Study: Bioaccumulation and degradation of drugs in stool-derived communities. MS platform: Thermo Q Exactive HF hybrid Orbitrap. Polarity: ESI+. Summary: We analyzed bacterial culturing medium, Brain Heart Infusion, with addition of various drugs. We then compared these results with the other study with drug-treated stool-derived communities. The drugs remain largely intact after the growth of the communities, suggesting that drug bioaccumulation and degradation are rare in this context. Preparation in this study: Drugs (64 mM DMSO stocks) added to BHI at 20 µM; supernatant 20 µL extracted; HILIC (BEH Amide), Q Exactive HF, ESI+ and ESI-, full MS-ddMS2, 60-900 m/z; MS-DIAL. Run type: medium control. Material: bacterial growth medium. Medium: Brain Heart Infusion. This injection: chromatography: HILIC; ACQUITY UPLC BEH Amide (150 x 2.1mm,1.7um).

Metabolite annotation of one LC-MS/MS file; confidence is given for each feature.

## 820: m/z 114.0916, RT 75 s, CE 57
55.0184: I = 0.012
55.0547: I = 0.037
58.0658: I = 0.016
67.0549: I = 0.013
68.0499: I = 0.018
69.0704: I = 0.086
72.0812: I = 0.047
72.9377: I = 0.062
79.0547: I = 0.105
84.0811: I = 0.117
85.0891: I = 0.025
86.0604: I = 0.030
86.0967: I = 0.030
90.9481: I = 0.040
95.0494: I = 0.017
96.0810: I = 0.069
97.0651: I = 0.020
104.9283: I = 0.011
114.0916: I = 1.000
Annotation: The ion is C6H12NO+.
Peak formulas, by exact mass: 55.0184: C3H3O+ loss of C3H9N; 55.0547: C4H7+ loss of C2H5NO; 58.0658: C3H8N+ loss of C3H4O; 67.0549: C5H7+ loss of CH5NO; 68.0499: C4H6N+ loss of C2H6O; 69.0704: C5H9+ loss of CH3NO; 72.0812: C4H10N+ loss of C2H2O; 79.0547: C6H7+ loss of H2O + NH3; 84.0811: C5H10N+ loss of CH2O; 86.0604: C4H8NO+ loss of C2H4; 86.0967: C5H12N+ loss of CO; 96.0810: C6H10N+ loss of H2O; 97.0651: C6H9O+ loss of NH3; 114.0916: C6H12NO+ precursor

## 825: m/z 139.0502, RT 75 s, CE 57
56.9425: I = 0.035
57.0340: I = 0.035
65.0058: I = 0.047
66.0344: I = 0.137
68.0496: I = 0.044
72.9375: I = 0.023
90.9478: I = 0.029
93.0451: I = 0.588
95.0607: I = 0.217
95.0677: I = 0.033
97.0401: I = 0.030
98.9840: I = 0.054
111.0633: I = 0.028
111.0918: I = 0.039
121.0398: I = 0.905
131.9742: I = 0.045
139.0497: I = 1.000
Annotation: Level 2: Urocanic acid | C6H6N2O2 | [M+H]+ | O=C(O)C=Cc1cnc[nH]1.
Peak formulas, by exact mass: 66.0344: C4H4N+ loss of C2H3NO2; 68.0496: C4H6N+ loss of C2HNO2; 93.0451: C5H5N2+ loss of CH2O2; 95.0607: C5H7N2+ loss of CO2; 97.0401: C4H5N2O+ loss of C2H2O; 121.0398: C6H5N2O+ loss of H2O; 139.0497: C6H7N2O2+ precursor

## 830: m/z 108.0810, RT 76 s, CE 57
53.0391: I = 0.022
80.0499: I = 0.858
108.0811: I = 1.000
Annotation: The ion is C7H10N+.
Peak formulas, by exact mass: 80.0499: C5H6N+ loss of C2H4; 108.0811: C7H10N+ precursor
Candidates for C7H9N [M+H]+, with the chance of each: 14% 3-ethylpyridine, CCc1cccnc1; 86% not listed

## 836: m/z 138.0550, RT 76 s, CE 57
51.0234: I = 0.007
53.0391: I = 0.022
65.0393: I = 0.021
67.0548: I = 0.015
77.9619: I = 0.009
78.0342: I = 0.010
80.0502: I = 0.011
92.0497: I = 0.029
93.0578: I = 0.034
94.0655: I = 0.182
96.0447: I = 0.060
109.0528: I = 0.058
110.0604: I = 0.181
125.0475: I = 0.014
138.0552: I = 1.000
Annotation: The ion is C7H8NO2+.
Peak formulas, by exact mass: 51.0234: C4H3+ loss of C3H5NO2; 53.0391: C4H5+ loss of C3H3NO2; 65.0393: C5H5+ loss of C2H3NO2; 67.0548: C5H7+ loss of C2HNO2; 78.0342: C5H4N+ loss of C2H4O2; 80.0502: C5H6N+ loss of C2H2O2; 92.0497: C6H6N+ loss of CH2O2; 93.0578: C6H7N+•; 94.0655: C6H8N+ loss of CO2; 96.0447: C5H6NO+ loss of C2H2O; 109.0528: C6H7NO+•; 110.0604: C6H8NO+ loss of CO; 138.0552: C7H8NO2+ precursor

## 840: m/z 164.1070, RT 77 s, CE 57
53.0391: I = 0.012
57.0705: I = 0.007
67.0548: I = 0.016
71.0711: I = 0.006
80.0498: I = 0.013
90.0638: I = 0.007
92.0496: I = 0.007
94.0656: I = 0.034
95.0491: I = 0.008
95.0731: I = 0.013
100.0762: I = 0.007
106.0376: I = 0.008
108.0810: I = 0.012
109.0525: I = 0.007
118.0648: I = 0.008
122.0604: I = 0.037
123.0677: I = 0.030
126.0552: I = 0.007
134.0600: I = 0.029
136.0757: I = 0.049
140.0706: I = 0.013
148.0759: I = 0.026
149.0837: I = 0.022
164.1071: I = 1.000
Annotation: The ion is C10H14NO+.
Peak formulas, by exact mass: 53.0391: C4H5+ loss of C6H9NO; 57.0705: C4H9+ loss of C6H5NO; 67.0548: C5H7+ loss of C5H7NO; 80.0498: C5H6N+ loss of C5H8O; 92.0496: C6H6N+ loss of C4H8O; 94.0656: C6H8N+ loss of C4H6O; 95.0491: C6H7O+ loss of C4H7N; 100.0762: C5H10NO+ loss of C5H4; 108.0810: C7H10N+ loss of C3H4O; 109.0525: C6H7NO+•; 118.0648: C8H8N+ loss of C2H6O; 122.0604: C7H8NO+ loss of C3H6; 123.0677: C7H9NO+•; 134.0600: C8H8NO+ loss of C2H6; 136.0757: C8H10NO+ loss of C2H4; 148.0759: C9H10NO+ loss of CH4; 149.0837: C9H11NO+•; 164.1071: C10H14NO+ precursor

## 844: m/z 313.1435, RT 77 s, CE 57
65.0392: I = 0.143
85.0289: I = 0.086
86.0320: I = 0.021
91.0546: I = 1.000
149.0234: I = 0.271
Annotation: The ion is C19H21O4+. Likely class: Benzene and substituted derivatives.
Peak formulas, by exact mass: 65.0392: C5H5+; 85.0289: C4H5O2+; 91.0546: C7H7+; 149.0234: C8H5O3+ loss of C11H16O

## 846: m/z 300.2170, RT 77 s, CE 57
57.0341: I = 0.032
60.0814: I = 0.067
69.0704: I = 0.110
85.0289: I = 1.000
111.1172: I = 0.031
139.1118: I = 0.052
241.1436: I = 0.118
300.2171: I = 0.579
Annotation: CAR 9:1, C16H29NO4, [M+H]+; acylcarnitine by its class-specific fragments.
Peak formulas, by exact mass: 60.0814: C3H10N+; 69.0704: C5H9+; 85.0289: C4H5O2+; 139.1118: C9H15O+ loss of C7H15NO3; 241.1436: C13H21O4+ loss of C3H9N; 300.2171: C16H30NO4+ precursor

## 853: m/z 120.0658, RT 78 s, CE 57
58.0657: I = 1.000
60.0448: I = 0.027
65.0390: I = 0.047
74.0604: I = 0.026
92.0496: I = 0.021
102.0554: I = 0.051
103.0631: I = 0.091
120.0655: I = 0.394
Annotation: The ion is C4H10NO3+.
Peak formulas, by exact mass: 58.0657: C3H8N+ loss of CH2O3; 102.0554: C4H8NO2+ loss of H2O; 120.0655: C4H10NO3+ precursor
Candidates for C4H9NO3 [M+H]+, with the chance of each: 7% 2-hydroxy-N,N-dimethyl-2-oxoethanamine oxide, C[N+](C)([O-])CC(=O)O (in silico); 4% 2-[hydroxy(methyl)amino]propanoic acid, CC(C(=O)O)N(C)O (in silico); 89% not listed

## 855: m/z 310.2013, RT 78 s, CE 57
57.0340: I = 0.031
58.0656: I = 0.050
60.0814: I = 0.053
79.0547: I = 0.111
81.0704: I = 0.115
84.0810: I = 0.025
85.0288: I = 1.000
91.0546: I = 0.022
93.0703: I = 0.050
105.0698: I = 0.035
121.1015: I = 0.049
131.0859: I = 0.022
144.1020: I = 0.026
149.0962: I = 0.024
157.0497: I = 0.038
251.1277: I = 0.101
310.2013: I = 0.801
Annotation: [M+H]+ of CAR 10:3, C17H27NO4 (rule-based lipid annotation). Double-bond position and branching are not determined.
Peak formulas, by exact mass: 58.0656: C3H8N+; 60.0814: C3H10N+; 79.0547: C6H7+; 81.0704: C6H9+; 85.0288: C4H5O2+; 93.0703: C7H9+; 121.1015: C9H13+ loss of C8H15NO4; 251.1277: C14H19O4+ loss of C3H9N; 310.2013: C17H28NO4+ precursor

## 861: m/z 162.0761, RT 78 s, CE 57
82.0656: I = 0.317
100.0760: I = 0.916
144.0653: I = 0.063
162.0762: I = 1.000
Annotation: The ion is C6H12NO4+.
Peak formulas, by exact mass: 82.0656: C5H8N+ loss of CH4O4; 100.0760: C5H10NO+ loss of CH2O3; 144.0653: C6H10NO3+ loss of H2O; 162.0762: C6H12NO4+ precursor

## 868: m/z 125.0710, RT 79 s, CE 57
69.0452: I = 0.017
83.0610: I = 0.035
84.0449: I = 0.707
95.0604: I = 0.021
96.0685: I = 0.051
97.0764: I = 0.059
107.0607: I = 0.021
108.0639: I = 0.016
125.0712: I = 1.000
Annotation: The ion is C6H9N2O+.
Peak formulas, by exact mass: 83.0610: C4H7N2+ loss of C2H2O; 84.0449: C4H6NO+ loss of C2H3N; 97.0764: C5H9N2+ loss of CO; 125.0712: C6H9N2O+ precursor

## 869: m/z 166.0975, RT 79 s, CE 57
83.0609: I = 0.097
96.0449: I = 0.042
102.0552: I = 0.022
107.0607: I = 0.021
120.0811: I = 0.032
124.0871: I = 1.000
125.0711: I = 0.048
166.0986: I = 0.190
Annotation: Likely formula C8H11N3O ([M+H]+, ion C8H12N3O+).
Peak formulas, by exact mass: 83.0609: C4H7N2+ loss of C4H5NO; 96.0449: C5H6NO+ loss of C3H6N2; 124.0871: C6H10N3+ loss of C2H2O; 125.0711: C6H9N2O+ loss of C2H3N; 166.0986: C8H12N3O+ precursor

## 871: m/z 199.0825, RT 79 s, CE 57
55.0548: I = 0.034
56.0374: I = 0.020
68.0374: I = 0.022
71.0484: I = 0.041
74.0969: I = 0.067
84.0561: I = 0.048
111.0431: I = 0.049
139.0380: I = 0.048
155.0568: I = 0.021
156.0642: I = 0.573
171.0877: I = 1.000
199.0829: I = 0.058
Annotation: Likely formula C7H10N4O3 ([M+H]+, ion C7H11N4O3+).
Peak formulas, by exact mass: 71.0484: C4H7O+ loss of C3H4N4O2; 84.0561: C3H6N3+ loss of C4H5NO3; 156.0642: C5H8N4O2+•; 171.0877: C6H11N4O2+ loss of CO; 199.0829: C7H11N4O3+ precursor
Candidates for C7H10N4O3 [M+H]+, with the chance of each: 4% CNc1[nH]c(=O)[nH]c(=O)c1N(C)C=O; 4% CN(C=O)c1c(N)[nH]c(=O)n(C)c1=O; 4% 6-Amino-5-(N-methylformylamino)-1-methyluracil, CN(C=O)c1c(N)n(C)c(=O)[nH]c1=O; 88% not listed

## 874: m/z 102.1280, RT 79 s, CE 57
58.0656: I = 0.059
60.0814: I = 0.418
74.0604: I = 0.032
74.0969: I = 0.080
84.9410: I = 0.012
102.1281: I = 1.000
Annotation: The ion is C6H16N+.
Peak formulas, by exact mass: 58.0656: C3H8N+ loss of C3H8; 60.0814: C3H10N+ loss of C3H6; 74.0969: C4H12N+ loss of C2H4; 102.1281: C6H16N+ precursor

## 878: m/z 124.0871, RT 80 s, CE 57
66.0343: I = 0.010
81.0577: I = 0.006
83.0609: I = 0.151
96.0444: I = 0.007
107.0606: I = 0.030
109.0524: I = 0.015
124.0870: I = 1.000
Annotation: The ion is C6H10N3+.
Peak formulas, by exact mass: 66.0343: C4H4N+ loss of C2H6N2; 83.0609: C4H7N2+ loss of C2H3N; 107.0606: C6H7N2+ loss of NH3; 124.0870: C6H10N3+ precursor

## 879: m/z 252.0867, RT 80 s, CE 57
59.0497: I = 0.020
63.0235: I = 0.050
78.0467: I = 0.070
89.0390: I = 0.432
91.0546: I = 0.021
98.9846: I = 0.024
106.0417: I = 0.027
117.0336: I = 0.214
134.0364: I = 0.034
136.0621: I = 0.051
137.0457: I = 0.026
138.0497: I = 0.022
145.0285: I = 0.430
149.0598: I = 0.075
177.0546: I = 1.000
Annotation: The ion is C12H14NO5+.
Peak formulas, by exact mass: 63.0235: C5H3+ loss of C7H11NO5; 89.0390: C7H5+ loss of C5H9NO5; 117.0336: C8H5O+ loss of C4H9NO4; 145.0285: C9H5O2+ loss of C3H9NO3; 149.0598: C9H9O2+ loss of C3H5NO3; 177.0546: C10H9O3+ loss of C2H5NO2

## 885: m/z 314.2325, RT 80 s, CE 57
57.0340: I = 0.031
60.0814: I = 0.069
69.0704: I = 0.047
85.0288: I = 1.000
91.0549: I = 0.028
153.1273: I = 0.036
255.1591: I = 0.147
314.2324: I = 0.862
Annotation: [M+H]+ of CAR 10:1, C17H31NO4 (rule-based lipid annotation).
Peak formulas, by exact mass: 60.0814: C3H10N+; 69.0704: C5H9+; 85.0288: C4H5O2+; 255.1591: C14H23O4+ loss of C3H9N; 314.2324: C17H32NO4+ precursor

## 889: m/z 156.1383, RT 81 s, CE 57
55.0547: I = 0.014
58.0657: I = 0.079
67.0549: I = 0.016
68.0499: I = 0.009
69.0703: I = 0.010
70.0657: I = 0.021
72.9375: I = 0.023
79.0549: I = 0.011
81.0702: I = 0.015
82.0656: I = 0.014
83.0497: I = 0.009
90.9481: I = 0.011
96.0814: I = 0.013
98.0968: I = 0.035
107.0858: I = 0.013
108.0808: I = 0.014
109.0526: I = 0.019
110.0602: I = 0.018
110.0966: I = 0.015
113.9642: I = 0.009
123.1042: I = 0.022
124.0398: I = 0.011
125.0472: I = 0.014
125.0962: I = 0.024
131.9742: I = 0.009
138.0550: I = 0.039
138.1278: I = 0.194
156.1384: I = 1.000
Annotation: Likely formula C9H17NO ([M+H]+, ion C9H18NO+).
Peak formulas, by exact mass: 55.0547: C4H7+ loss of C5H11NO; 58.0657: C3H8N+ loss of C6H10O; 67.0549: C5H7+ loss of C4H11NO; 68.0499: C4H6N+ loss of C5H12O; 69.0703: C5H9+ loss of C4H9NO; 70.0657: C4H8N+ loss of C5H10O; 79.0549: C6H7+ loss of C3H11NO; 81.0702: C6H9+ loss of C3H9NO; 82.0656: C5H8N+ loss of C4H10O; 83.0497: C5H7O+ loss of C4H11N; 96.0814: C6H10N+ loss of C3H8O; 98.0968: C6H12N+ loss of C3H6O; 107.0858: C8H11+ loss of CH7NO; 108.0808: C7H10N+ loss of C2H8O; 110.0966: C7H12N+ loss of C2H6O; 125.0962: C8H13O+ loss of CH5N; 138.1278: C9H16N+ loss of H2O; 156.1384: C9H18NO+ precursor
Candidates for C9H17NO [M+H]+, with the chance of each: 25% 1-(1-methylpiperidin-4-yl)propan-1-one, CCC(=O)C1CCN(C)CC1; 75% not listed

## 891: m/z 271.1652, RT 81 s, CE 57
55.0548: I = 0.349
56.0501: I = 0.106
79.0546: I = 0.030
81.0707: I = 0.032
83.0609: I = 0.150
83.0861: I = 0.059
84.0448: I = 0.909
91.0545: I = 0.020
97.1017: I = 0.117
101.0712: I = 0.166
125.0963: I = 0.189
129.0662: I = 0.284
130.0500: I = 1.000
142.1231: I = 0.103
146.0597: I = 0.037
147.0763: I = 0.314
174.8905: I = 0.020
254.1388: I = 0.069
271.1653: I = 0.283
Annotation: Likely formula C13H22N2O4 ([M+H]+, ion C13H23N2O4+).
Peak formulas, by exact mass: 55.0548: C4H7+; 56.0501: C3H6N+; 83.0609: C4H7N2+ loss of C9H16O4; 83.0861: C6H11+ loss of C7H12N2O4; 84.0448: C4H6NO+ loss of C9H17NO3; 97.1017: C7H13+ loss of C6H10N2O4; 101.0712: C4H9N2O+ loss of C9H14O3; 125.0963: C8H13O+ loss of C5H10N2O3; 129.0662: C5H9N2O2+ loss of C8H14O2; 130.0500: C5H8NO3+ loss of C8H15NO; 142.1231: C8H16NO+ loss of C5H7NO3; 147.0763: C5H11N2O3+ loss of C8H12O; 254.1388: C13H20NO4+ loss of NH3; 271.1653: C13H23N2O4+ precursor

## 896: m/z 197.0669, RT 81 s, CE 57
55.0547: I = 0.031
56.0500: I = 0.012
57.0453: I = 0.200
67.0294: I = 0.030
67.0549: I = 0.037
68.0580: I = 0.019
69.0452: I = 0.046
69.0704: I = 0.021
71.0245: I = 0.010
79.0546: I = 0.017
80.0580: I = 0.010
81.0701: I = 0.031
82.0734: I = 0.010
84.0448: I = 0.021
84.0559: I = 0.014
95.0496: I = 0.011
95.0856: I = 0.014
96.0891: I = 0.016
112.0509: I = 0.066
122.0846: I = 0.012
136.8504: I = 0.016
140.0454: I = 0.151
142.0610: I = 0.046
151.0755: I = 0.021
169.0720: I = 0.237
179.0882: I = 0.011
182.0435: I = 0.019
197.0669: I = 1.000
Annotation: Likely formula C7H8N4O3 ([M+H]+, ion C7H9N4O3+).
Peak formulas, by exact mass: 55.0547: C4H7+ loss of C3H2N4O3; 56.0500: C3H6N+ loss of C4H3N3O3; 57.0453: C2H5N2+ loss of C5H4N2O3; 67.0294: C3H3N2+ loss of C4H6N2O3; 67.0549: C5H7+ loss of C2H2N4O3; 69.0452: C3H5N2+ loss of C4H4N2O3; 69.0704: C5H9+ loss of C2N4O3; 71.0245: C2H3N2O+ loss of C5H6N2O2; 84.0448: C4H6NO+ loss of C3H3N3O2; 84.0559: C3H6N3+ loss of C4H3NO3; 112.0509: C4H6N3O+ loss of C3H3NO2; 140.0454: C5H6N3O2+ loss of C2H3NO; 142.0610: C5H8N3O2+ loss of C2HNO; 169.0720: C6H9N4O2+ loss of CO; 197.0669: C7H9N4O3+ precursor
Candidates for C7H8N4O3 [M+H]+, with the chance of each: 48% 1,3-dimethyluric acid, Cn1c(=O)c2[nH]c(=O)[nH]c2n(C)c1=O; 18% 1,9-dimethyluric acid, Cn1c(=O)[nH]c2c([nH]c(=O)n2C)c1=O; 9% 1,7-dimethyluric acid, Cn1c(=O)[nH]c2[nH]c(=O)n(C)c2c1=O; 25% not listed
